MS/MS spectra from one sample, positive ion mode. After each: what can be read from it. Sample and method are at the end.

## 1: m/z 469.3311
(189.1637 100) = C14H21+
(95.0859 88) = C7H11+
(119.0857 81) = C9H11+
(135.1170 79)
(121.1013 72)
(107.0859 69) = C8H11+
(175.1481 64) = C13H19+
(451.3226 59) = C30H43O3+ (loss of H2O)
(187.1477 57) = C14H19+
(147.1167 52)
(149.1324 52) = C11H17+
(109.1016 52) = C8H13+
(423.3278 48) = C29H43O2+ (loss of CH2O2)
(173.1326 47) = C13H17+
(133.1011 43)
(469.3321 41) = C30H45O4+ (precursor)
(63.9794 40)
(93.0701 40) = C7H9+
(159.1169 38) = C12H15+
(161.1324 38) = C12H17+
(163.1484 37) = C12H19+
(405.3172 37)
(145.1014 36)
(217.1583 36) = C15H21O+
(105.0703 35) = C8H9+
(201.1638 34)
(199.1478 32) = C15H19+
(81.0704 29) = C6H9+
(233.1539 29)
(123.1170 28) = C9H15+
(215.1432 27) = C15H19O+
(205.1589 26)
(69.0704 25) = C5H9+
(203.1430 25)
(185.1325 25)
(191.1793 24)
Annotation: C30H44O4, [M+H]+: CC1(C(=O)O)CCC2(C)CCC3(C)C(=C2C1)CC(=O)C1C2(C)CCC(=O)C(C)(C)C2CCC13C or an isomer (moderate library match). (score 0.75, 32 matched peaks). tR 270 s.

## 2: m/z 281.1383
(217.1222 100) = C14H17O2+ (loss of CH2O2 + H2O)
(189.1273 81) = C13H17O+ (loss of C2H4O4)
(171.1166 72) = C13H15+ (loss of C2H6O5)
(281.1381 52) = C15H21O5+ (precursor)
(161.1322 27) = C12H17+ (loss of C3H4O5)
(173.1323 27)
(235.1323 27) = C14H19O3+ (loss of CH2O2)
(145.1009 25)
(147.1166 23)
(199.1114 22) = C14H15O+ (loss of CH6O4)
(175.1119 21) = C12H15O+ (loss of C3H6O4)
(131.0853 17) = C10H11+ (loss of C5H10O5)
(177.1272 14)
(107.0856 13) = C8H11+ (loss of C7H10O5)
(105.0702 13) = C8H9+ (loss of C7H12O5)
(93.0702 12) = C7H9+ (loss of C8H12O5)
(81.0705 11)
(245.1167 11) = C15H17O3+ (loss of 2 H2O)
(121.1016 10)
(109.0650 10) = C7H9O+ (loss of C8H12O4)
(147.0802 10) = C10H11O+ (loss of C5H10O4)
(121.0648 9)
(175.0744 9)
(193.0859 9)
(157.1010 9) = C12H13+ (loss of C3H8O5)
(119.0856 8) = C9H11+ (loss of C6H10O5)
(133.1010 8)
(218.1251 7)
(263.1271 7) = C15H19O4+ (loss of H2O)
(135.1167 7)
(207.1372 6) = C13H19O2+ (loss of C2H2O3)
(143.0853 6) = C11H11+ (loss of C4H10O5)
(190.1305 6)
(95.0856 6)
(223.1327 5)
(97.0649 5) = C6H9O+ (loss of C9H12O4)
Annotation: [M+H]+ of C15H20O5; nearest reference C12OC(=O)C(C)C1CCC1(C)C(=O)C(=O)C(O)C(C)C21, or a close isomer. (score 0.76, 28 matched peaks). tR 125 s.

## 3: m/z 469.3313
(189.1637 100) = C14H21+
(135.1167 90)
(121.1013 79)
(107.0857 60) = C8H11+
(95.0858 59) = C7H11+
(119.0857 47) = C9H11+
(133.1011 46)
(149.1325 46) = C11H17+
(147.1170 44)
(163.1481 37) = C12H19+
(191.1792 35)
(123.1168 35) = C9H15+
(203.1798 34)
(109.1014 34) = C8H13+
(175.1477 32) = C13H19+
(93.0703 29) = C7H9+
(105.0702 29) = C8H9+
(187.1478 27) = C14H19+
(81.0704 27) = C6H9+
(161.1322 25) = C12H17+
(173.1323 24) = C13H17+
(201.1636 23)
(233.1535 21)
(145.1007 18)
(159.1164 17) = C12H15+
(423.3241 16)
(215.1428 16) = C15H19O+
(199.1482 15) = C15H19+
(377.3218 14)
(69.0704 14) = C5H9+
(171.1165 13) = C13H15+
(217.1572 12)
(137.1324 12)
(309.2207 8)
(285.1848 8)
(241.1951 7)
Annotation: Level 3: C30H44O4 | [M+H]+ | CC1(C(=O)O)CCC2(C)CCC3(C)C(=C2C1)CC(=O)C1C2(C)CCC(=O)C(C)(C)C2CCC13C or isomer. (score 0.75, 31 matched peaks). tR 223 s.

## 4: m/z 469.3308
(451.3216 100) = C30H43O3+ (loss of H2O)
(189.1635 74) = C14H21+
(187.1482 58) = C14H19+
(95.0858 57) = C7H11+
(173.1325 55) = C13H17+
(133.1012 54)
(405.3152 50)
(175.1482 50) = C13H19+
(107.0857 49) = C8H11+
(135.1168 49)
(147.1171 49)
(121.1010 47)
(119.0855 44) = C9H11+
(215.1432 39) = C15H19O+
(109.1013 38) = C8H13+
(149.1325 37) = C11H17+
(161.1321 36) = C12H17+
(159.1163 34) = C12H15+
(145.1012 33)
(217.1583 32) = C15H21O+
(163.1482 29) = C12H19+
(199.1483 29) = C15H19+
(81.0703 26) = C6H9+
(433.3098 26)
(203.1428 24)
(105.0702 24) = C8H9+
(201.1640 22)
(205.1591 22)
(452.3238 22)
(93.0701 20) = C7H9+
(179.1436 18)
(171.1165 17) = C13H15+
(203.1795 16)
(185.1320 16)
(406.3175 16)
(213.1636 16)
Annotation: C30H44O4, [M+H]+: C12(C)CCC(=O)C(C)(C)C1CCC1(C)C2C(=O)CC2=C3CC(C)(C(=O)O)CCC3(C)CCC21C or an isomer (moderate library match). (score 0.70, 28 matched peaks). tR 276 s.

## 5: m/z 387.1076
(162.0673 100) = C10H10O2+•
(131.0491 55) = C9H7O+
(337.0702 41) = C19H13O6+ (loss of CH6O2)
(207.0285 29) = C10H7O5+ (loss of C10H12O3)
(145.0646 25) = C10H9O+
(130.0413 20) = C9H6O+•
(147.0438 16) = C9H7O2+
(209.0443 14) = C10H9O5+ (loss of C10H10O3)
(161.0595 13) = C10H9O2+
(150.0673 10)
(249.0542 9) = C16H9O3+ (loss of C4H10O5)
(133.0647 8) = C9H9O+
(277.0489 8) = C17H9O4+ (loss of C3H10O4)
(137.0596 7) = C8H9O2+
(163.0387 7) = C9H7O3+
(114.0915 7)
(179.0336 7) = C9H7O4+
(163.0734 6)
(229.0495 6) = C13H9O4+ (loss of C7H10O4)
(309.0756 5) = C18H13O5+ (loss of C2H6O3)
(250.0613 5)
(105.0701 5) = C8H9+
(149.0596 4) = C9H9O2+
(161.0233 4) = C9H5O3+
(221.0604 4) = C15H9O2+ (loss of C5H10O6)
(281.0802 4) = C17H13O4+ (loss of C3H6O4)
(338.0746 3)
(294.0524 3)
(151.0390 3) = C8H7O3+
(266.0571 3)
(64.0823 3)
(253.0845 3)
(102.0466 3)
(305.0454 2)
(119.0492 2) = C8H7O+
(151.0747 2) = C9H11O2+
Annotation: [M+H]+ of Cleomiscosin A (C20H18O8); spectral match. COc1cc(C2Oc3c(OC)cc4ccc(=O)oc4c3OC2CO)ccc1O. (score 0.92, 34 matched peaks). tR 176 s.

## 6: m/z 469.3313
(189.1637 100) = C14H21+
(95.0858 82) = C7H11+
(135.1167 79)
(107.0857 72) = C8H11+
(121.1013 68)
(119.0856 57) = C9H11+
(109.1013 52) = C8H13+
(63.8871 46)
(147.1166 46)
(149.1324 45) = C11H17+
(133.1010 42)
(93.0702 38) = C7H9+
(163.1478 38) = C12H19+
(203.1790 37)
(81.0702 34) = C6H9+
(161.1324 34) = C12H17+
(175.1482 34) = C13H19+
(123.1170 34) = C9H15+
(201.1638 33)
(191.1794 30)
(190.1673 29)
(105.0700 28) = C8H9+
(173.1322 25) = C13H17+
(187.1477 21) = C14H19+
(177.1637 21) = C13H21+
(145.1015 20)
(69.0704 19) = C5H9+
(159.1165 17) = C12H15+
(233.1539 16)
(215.1787 15)
(199.1474 14) = C15H19+
(83.0858 14)
(423.3236 13)
(136.1203 13)
(91.0545 12) = C7H7+
(215.1424 11) = C15H19O+
Annotation: Level 3: C30H44O4 | [M+H]+ | CC1(C(=O)O)CCC2(C)CCC3(C)C(=C2C1)CC(=O)C1C2(C)CCC(=O)C(C)(C)C2CCC13C or isomer. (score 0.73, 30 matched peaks). tR 250 s.

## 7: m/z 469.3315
(189.1635 100) = C14H21+
(135.1167 77)
(95.0859 61) = C7H11+
(121.1012 61)
(107.0857 57) = C8H11+
(119.0856 43) = C9H11+
(149.1324 41) = C11H17+
(147.1168 37)
(163.1479 36) = C12H19+
(133.1012 35)
(109.1015 32) = C8H13+
(93.0703 31) = C7H9+
(191.1792 27)
(203.1796 25)
(201.1633 25)
(161.1328 25) = C12H17+
(175.1478 23) = C13H19+
(81.0703 23) = C6H9+
(105.0699 21) = C8H9+
(423.3277 21) = C29H43O2+ (loss of CH2O2)
(123.1168 20) = C9H15+
(233.1528 19)
(173.1322 19) = C13H17+
(159.1170 17) = C12H15+
(377.3200 16)
(145.1013 15)
(187.1478 14) = C14H19+
(177.1635 13) = C13H21+
(215.1791 11)
(215.1429 11) = C15H19O+
(69.0704 11) = C5H9+
(199.1478 11) = C15H19+
(217.1583 10) = C15H21O+
(83.0860 10)
(55.0548 8)
(469.3295 8) = C30H45O4+ (precursor)
Annotation: [M+H]+ of C30H44O4; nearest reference CC1(C(=O)O)CCC2(C)CCC3(C)C(=C2C1)CC(=O)C1C2(C)CCC(=O)C(C)(C)C2CCC13C, or a close isomer. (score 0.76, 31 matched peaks). tR 251 s.

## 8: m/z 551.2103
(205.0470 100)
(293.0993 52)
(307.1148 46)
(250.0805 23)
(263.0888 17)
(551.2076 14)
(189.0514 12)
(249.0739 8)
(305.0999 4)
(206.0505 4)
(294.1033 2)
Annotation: Not annotated. tR 105 s.

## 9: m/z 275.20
(275.2001 100) = C18H27O2+ (precursor)
(105.0700 45) = C8H9+ (loss of C10H18O2)
(119.0857 45) = C9H11+ (loss of C9H16O2)
(133.1008 44)
(163.1118 41) = C11H15O+ (loss of C7H12O)
(147.1167 40)
(81.0704 35) = C6H9+ (loss of C12H18O2)
(93.0702 33) = C7H9+ (loss of C11H18O2)
(71.0497 30)
(123.0804 30) = C8H11O+ (loss of C10H16O)
(131.0857 30) = C10H11+ (loss of C8H16O2)
(91.0547 28) = C7H7+ (loss of C11H20O2)
(95.0859 25) = C7H11+ (loss of C11H16O2)
(145.1012 25)
(69.0705 23) = C5H9+
(79.0546 21) = C6H7+ (loss of C12H20O2)
(161.1321 20) = C12H17+ (loss of C6H10O2)
(107.0856 20) = C8H11+ (loss of C10H16O2)
(149.0957 18) = C10H13O+ (loss of C8H14O)
(67.0548 18) = C5H7+
(159.1167 16) = C12H15+ (loss of C6H12O2)
(121.1009 16)
(55.0549 15) = C4H7+
(171.1169 14) = C13H15+ (loss of C5H12O2)
(109.1012 13) = C8H13+ (loss of C10H14O2)
(173.1323 13) = C13H17+ (loss of C5H10O2)
(177.1269 12)
(83.0858 12) = C6H11+ (loss of C12H16O2)
(191.1428 12)
(117.0696 7) = C9H9+ (loss of C9H18O2)
(197.1323 7)
(205.1587 7)
(157.1007 7) = C12H13+ (loss of C6H14O2)
(135.0803 7) = C9H11O+ (loss of C9H16O)
(187.1475 7)
(257.1903 6) = C18H25O+ (loss of H2O)
Annotation: C18H28O3, seen as [M+H-H2O]+: FA 18:4;O. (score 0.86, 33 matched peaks). tR 263 s.

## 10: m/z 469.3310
(95.0858 100) = C7H11+
(121.1013 87)
(189.1635 86) = C14H21+
(119.0855 84) = C9H11+
(107.0856 76) = C8H11+
(135.1167 71)
(175.1479 58) = C13H19+
(109.1013 53) = C8H13+
(161.1323 52) = C12H17+
(133.1010 51)
(187.1479 49) = C14H19+
(147.1164 47)
(163.1476 46) = C12H19+
(203.1433 44)
(201.1635 40)
(81.0704 39) = C6H9+
(149.1320 39) = C11H17+
(177.1643 37) = C13H21+
(93.0702 37) = C7H9+
(173.1324 36) = C13H17+
(123.1168 36) = C9H15+
(159.1168 36) = C12H15+
(424.3277 35)
(423.3227 34)
(105.0700 32) = C8H9+
(145.1009 31)
(215.1428 27) = C15H19O+
(205.1582 27)
(171.1380 24)
(199.1480 23) = C15H19+
(185.1320 23)
(203.1785 23)
(217.1581 22) = C15H21O+
(131.0857 22) = C10H11+
(191.1790 22)
(69.0702 20) = C5H9+
Annotation: Level 3: C30H44O4 | [M+H]+ | C1CC2(C)C(CCC3(C)C2C(=O)CC2=C4CC(C)(C(=O)O)CCC4(C)CCC23C)C(C)(C)C1=O or isomer. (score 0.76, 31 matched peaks). tR 278 s.

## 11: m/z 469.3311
(451.3202 100) = C30H43O3+ (loss of H2O)
(133.1011 51)
(175.1479 48) = C13H19+
(187.1477 40) = C14H19+
(405.3158 39)
(189.1635 39) = C14H21+
(119.0854 39) = C9H11+
(135.1166 38)
(423.3267 33) = C29H43O2+ (loss of CH2O2)
(215.1425 33) = C15H19O+
(203.1425 32)
(95.0857 32) = C7H11+
(121.1011 29)
(149.1324 29) = C11H17+
(147.1167 28)
(109.1012 27) = C8H13+
(173.1320 27) = C13H17+
(107.0855 27) = C8H11+
(199.1479 23) = C15H19+
(201.1636 22)
(205.1586 21)
(159.1166 20) = C12H15+
(161.1323 19) = C12H17+
(145.1009 19)
(433.3111 18)
(452.3223 16)
(163.1478 16) = C12H19+
(93.0701 16) = C7H9+
(217.1585 16) = C15H21O+
(185.1323 15)
(105.0699 13) = C8H9+
(171.1169 12) = C13H15+
(81.0701 11) = C6H9+
(469.3300 11) = C30H45O4+ (precursor)
(213.1631 11)
(123.1168 11) = C9H15+
Annotation: [M+H]+ of C30H44O4; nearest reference CC1(C(=O)O)CCC2(C)CCC3(C)C(=C2C1)CC(=O)C1C2(C)CCC(=O)C(C)(C)C2CCC13C, or a close isomer. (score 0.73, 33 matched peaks). tR 280 s.

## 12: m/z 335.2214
(147.1165 100)
(121.0646 90)
(135.0802 56) = C9H11O+
(119.0855 50) = C9H11+
(105.0700 47) = C8H9+
(107.0856 45) = C8H11+
(133.1010 43)
(121.1010 38)
(64.0838 34)
(93.0700 34) = C7H9+
(123.0803 31) = C8H11O+
(289.2155 30)
(197.1323 30)
(271.2039 28)
(81.0702 28) = C6H9+
(253.1950 27) = C19H25+ (loss of CH6O4)
(145.1009 26)
(95.0856 25) = C7H11+
(109.1010 25) = C8H13+
(335.2199 24) = C20H31O4+ (precursor)
(131.0852 22) = C10H11+
(151.0747 22)
(187.1111 21) = C13H15O+ (loss of C7H16O3)
(147.0800 20) = C10H11O+ (loss of C10H20O3)
(299.1999 19)
(199.1473 18)
(159.1161 18) = C12H15+ (loss of C8H16O4)
(175.1115 18) = C12H15O+ (loss of C8H16O3)
(269.1900 18) = C19H25O+ (loss of CH6O3)
(281.1889 17)
(135.1172 17)
(157.1011 16) = C12H13+ (loss of C8H18O4)
(185.1322 16) = C14H17+ (loss of C6H14O4)
(165.0907 16)
(213.1268 15)
(69.0703 14) = C5H9+
Annotation: C20H30O4, [M+H]+: 7-hydroxy-1,4a-dimethyl-9-oxo-7-propan-2-yl-2,3,4,4b,5,6,10,10a-octahydrophenanthrene-1-carboxylic acid or an isomer (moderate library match). CC(C)C1(O)C=C2C(=O)CC3C(C)(C(=O)O)CCCC3(C)C2CC1. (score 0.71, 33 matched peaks). tR 186 s.

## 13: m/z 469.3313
(189.1637 100) = C14H21+
(135.1167 94)
(95.0858 90) = C7H11+
(121.1011 84)
(107.0858 76) = C8H11+
(119.0856 75) = C9H11+
(63.8878 73)
(133.1010 54)
(149.1321 51) = C11H17+
(147.1167 50)
(109.1011 49) = C8H13+
(163.1478 41) = C12H19+
(175.1477 39) = C13H19+
(105.0700 38) = C8H9+
(203.1792 37)
(81.0702 37) = C6H9+
(201.1637 34)
(123.1168 32) = C9H15+
(93.0701 32) = C7H9+
(190.1671 28)
(145.1008 27)
(161.1322 27) = C12H17+
(187.1478 26) = C14H19+
(191.1793 25)
(173.1325 24) = C13H17+
(233.1532 22)
(159.1168 22) = C12H15+
(83.0858 22)
(69.0705 19) = C5H9+
(136.1199 18)
(199.1484 17) = C15H19+
(177.1631 16) = C13H21+
(217.1586 16) = C15H21O+
(377.3190 16)
(229.1959 10)
(157.1010 9) = C12H13+
Annotation: [M+H]+ of C30H44O4; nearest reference CC12CCC3C(C)(C)C(=O)CCC3(C)C1C(=O)CC1=C3CC(C)(C(=O)O)CCC3(C)CCC12C, or a close isomer. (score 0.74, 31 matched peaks). tR 223 s.

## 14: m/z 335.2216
(147.1166 100)
(121.0647 96)
(135.0801 71) = C9H11O+
(119.0855 58) = C9H11+
(105.0699 58) = C8H9+
(107.0856 52) = C8H11+
(133.1010 46)
(123.0800 45) = C8H11O+
(93.0698 38) = C7H9+
(95.0856 34) = C7H11+
(109.1012 33) = C8H13+
(145.1006 32)
(157.1010 32) = C12H13+ (loss of C8H18O4)
(81.0701 30) = C6H9+
(147.0800 29) = C10H11O+ (loss of C10H20O3)
(135.1162 28)
(121.1010 26)
(199.1481 26) = C15H19+ (loss of C5H12O4)
(197.1316 25)
(131.0850 25) = C10H11+
(159.1167 24) = C12H15+ (loss of C8H16O4)
(183.1160 23)
(151.0750 23)
(185.1322 22) = C14H17+ (loss of C6H14O4)
(253.1944 21) = C19H25+ (loss of CH6O4)
(171.1161 21) = C13H15+ (loss of C7H16O4)
(199.1113 21)
(161.0953 20) = C11H13O+ (loss of C9H18O3)
(271.2049 20) = C19H27O+ (loss of CH2O2 + H2O)
(299.1994 20)
(143.0851 20) = C11H11+ (loss of C9H20O4)
(187.1106 19)
(175.1114 19) = C12H15O+ (loss of C8H16O3)
(269.1889 19)
(148.1197 18)
(137.0957 18)
Annotation: Formula C20H30O4, ion [M+H]+. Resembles 7-hydroxy-1,4a-dimethyl-9-oxo-7-propan-2-yl-2,3,4,4b,5,6,10,10a-octahydrophenanthrene-1-carboxylic acid (CC(C)C1(O)C=C2C(=O)CC3C(C)(C(=O)O)CCCC3(C)C2CC1) but not peak for peak; possibly an isomer. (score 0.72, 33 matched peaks). tR 186 s.

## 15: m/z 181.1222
(181.1219 100) = C11H17O2+ (precursor)
(135.1166 33)
(163.1114 23) = C11H15O+ (loss of H2O)
(107.0857 16) = C8H11+ (loss of C3H6O2)
(121.1011 11)
(95.0857 9) = C7H11+ (loss of C4H6O2)
(145.1009 7)
(139.0752 7) = C8H11O2+ (loss of C3H6)
(93.0701 6) = C7H9+ (loss of C4H8O2)
(116.9718 4)
(81.0702 3) = C6H9+ (loss of C5H8O2)
(125.0595 3) = C7H9O2+ (loss of C4H8)
(123.0803 2) = C8H11O+ (loss of C3H6O)
(153.1270 2) = C10H17O+ (loss of CO)
(174.9845 2)
(59.0497 2) = C3H7O+ (loss of C8H10O)
(137.1320 2) = C10H17+ (loss of CO2)
(79.0544 1) = C6H7+ (loss of C5H10O2)
(164.1149 1)
(69.0339 1) = C4H5O+ (loss of C7H12O)
(121.0646 1) = C8H9O+ (loss of C3H8O)
(136.1197 1)
(109.1012 1) = C8H13+ (loss of C3H4O2)
(111.9682 1)
(119.0852 1) = C9H11+ (loss of C2H6O2)
Annotation: Putatively Dihydroactinidiolide (C11H16O2, [M+H]+): CC12CCCC(C)(C)C1=CC(=O)O2. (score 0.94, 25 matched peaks). tR 224 s.

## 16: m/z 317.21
(135.0804 100) = C9H11O+ (loss of C11H18O2)
(107.0858 68) = C8H11+
(121.1013 42)
(119.0856 31) = C9H11+ (loss of C11H18O3)
(159.1167 27) = C12H15+ (loss of C8H14O3)
(95.0858 26) = C7H11+
(149.0961 25) = C10H13O+ (loss of C10H16O2)
(123.0805 22) = C8H11O+ (loss of C12H18O2)
(187.1116 22)
(163.1116 21) = C11H15O+ (loss of C9H14O2)
(93.0703 19) = C7H9+
(299.2002 19)
(109.1014 18) = C8H13+
(135.1167 18)
(175.1116 18) = C12H15O+ (loss of C8H14O2)
(133.1012 17)
(145.1011 17)
(201.1273 17)
(177.1273 15)
(137.0960 14) = C9H13O+ (loss of C11H16O2)
(161.0959 13) = C11H13O+ (loss of C9H16O2)
(173.1327 12) = C13H17+ (loss of C7H12O3)
(105.0702 11) = C8H9+
(81.0703 10) = C6H9+
(171.1166 10) = C13H15+ (loss of C7H14O3)
(69.0704 10) = C5H9+
(270.1932 10)
(281.1895 9)
(147.1165 9)
(317.2104 9) = C20H29O3+ (precursor)
(131.0855 9) = C10H11+ (loss of C10H18O3)
(149.1325 9) = C11H17+ (loss of C9H12O3)
(257.1896 9)
(107.0493 8) = C7H7O+
(95.0494 8)
(157.1014 8) = C12H13+ (loss of C8H16O3)
Annotation: C20H28O3, [M+H]+: 7-ethenyl-1,4a,7-trimethyl-6-oxo-2,3,4,8,8a,9,10,10a-octahydrophenanthrene-1-carboxylic acid or an isomer (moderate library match). C=CC1(C)CC2CCC3C(C)(C(=O)O)CCCC3(C)C2=CC1=O. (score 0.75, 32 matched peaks). tR 282 s.

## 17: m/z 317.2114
(135.0805 100) = C9H11O+ (loss of C11H18O2)
(107.0859 31) = C8H11+
(201.1271 29)
(173.1326 29) = C13H17+ (loss of C7H12O3)
(121.1015 28)
(159.1169 26) = C12H15+ (loss of C8H14O3)
(95.0860 25) = C7H11+
(69.0705 24) = C5H9+
(145.1012 23)
(119.0856 22) = C9H11+ (loss of C11H18O3)
(109.1013 19) = C8H13+
(215.1438 19) = C15H19O+ (loss of C5H10O2)
(153.0912 19)
(93.0703 19) = C7H9+
(111.0807 18)
(81.0703 18) = C6H9+
(163.1116 17) = C11H15O+ (loss of C9H14O2)
(147.1168 16)
(187.1119 15)
(105.0704 15) = C8H9+
(133.1013 15)
(299.2001 15)
(137.0958 15) = C9H13O+ (loss of C11H16O2)
(257.1909 14)
(135.1171 14)
(83.0496 14)
(189.1278 13) = C13H17O+ (loss of C7H12O2)
(149.0962 13) = C10H13O+ (loss of C10H16O2)
(161.0963 13) = C11H13O+ (loss of C9H16O2)
(123.0808 13) = C8H11O+ (loss of C12H18O2)
(147.0804 13) = C10H11O+ (loss of C10H18O2)
(151.1119 13)
(171.1170 12) = C13H15+ (loss of C7H14O3)
(157.1012 11) = C12H13+ (loss of C8H16O3)
(175.1125 11) = C12H15O+ (loss of C8H14O2)
(136.0842 11)
Annotation: C20H28O3, [M+H]+: 7-ethenyl-1,4a,7-trimethyl-6-oxo-2,3,4,8,8a,9,10,10a-octahydrophenanthrene-1-carboxylic acid or an isomer (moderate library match). C=CC1(C)CC2CCC3C(C)(C(=O)O)CCCC3(C)C2=CC1=O Alternative with the same formula: 3,8,12,16-tetramethyl-7,18-dioxatricyclo[13.3.0.06,8]octadeca-2,11,15-trien-17-one (CC1=CCCC2(C)OC2CCC(C)=CC2OC(=O)C(C)=C2CC1). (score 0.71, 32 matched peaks). tR 248 s.

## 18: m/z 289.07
(215.0701 100) = C13H11O3+ (loss of C2H2O3)
(149.0232 80) = C8H5O3+ (loss of C7H8O3)
(243.0650 59) = C14H11O4+ (loss of CH2O2)
(123.0441 45) = C7H7O2+ (loss of C8H6O4)
(153.0180 38) = C7H5O4+ (loss of C8H8O2)
(271.0598 36) = C15H11O5+ (loss of H2O)
(107.0493 27) = C7H7O+ (loss of C8H6O5)
(163.0390 19) = C9H7O3+ (loss of C6H6O3)
(139.0390 16) = C7H7O3+ (loss of C8H6O3)
(135.0438 9) = C8H7O2+ (loss of C7H6O4)
(151.0390 6)
(216.0737 6)
(167.0336 5) = C8H7O4+ (loss of C7H6O2)
(289.0711 5) = C15H13O6+ (precursor)
(187.0383 5)
(127.0390 3) = C6H7O3+ (loss of C9H6O3)
(244.0688 2)
(150.0265 2)
(229.0491 2)
Annotation: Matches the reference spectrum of Dihydrokaempferol. Formula C15H12O6, ion [M+H]+, structure OC1C(=O)c2c(O)cc(O)cc2OC1c1ccc(O)cc1. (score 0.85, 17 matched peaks). tR 96 s.

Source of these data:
Organism: Euphorbiaceae
Instrument: Q-Exactive Plus
Preparation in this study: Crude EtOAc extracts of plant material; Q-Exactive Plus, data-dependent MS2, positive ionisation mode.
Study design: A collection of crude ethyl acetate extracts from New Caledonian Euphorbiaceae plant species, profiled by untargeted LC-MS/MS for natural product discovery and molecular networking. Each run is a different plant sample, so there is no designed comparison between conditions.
Material: plant crude extract
Extract: ethyl acetate
Setting: New Caledonia
Method: Q-Exactive Plus, ddMS2, positive mode
Data set: New Caledonian Euphorbiaceae part1
MassIVE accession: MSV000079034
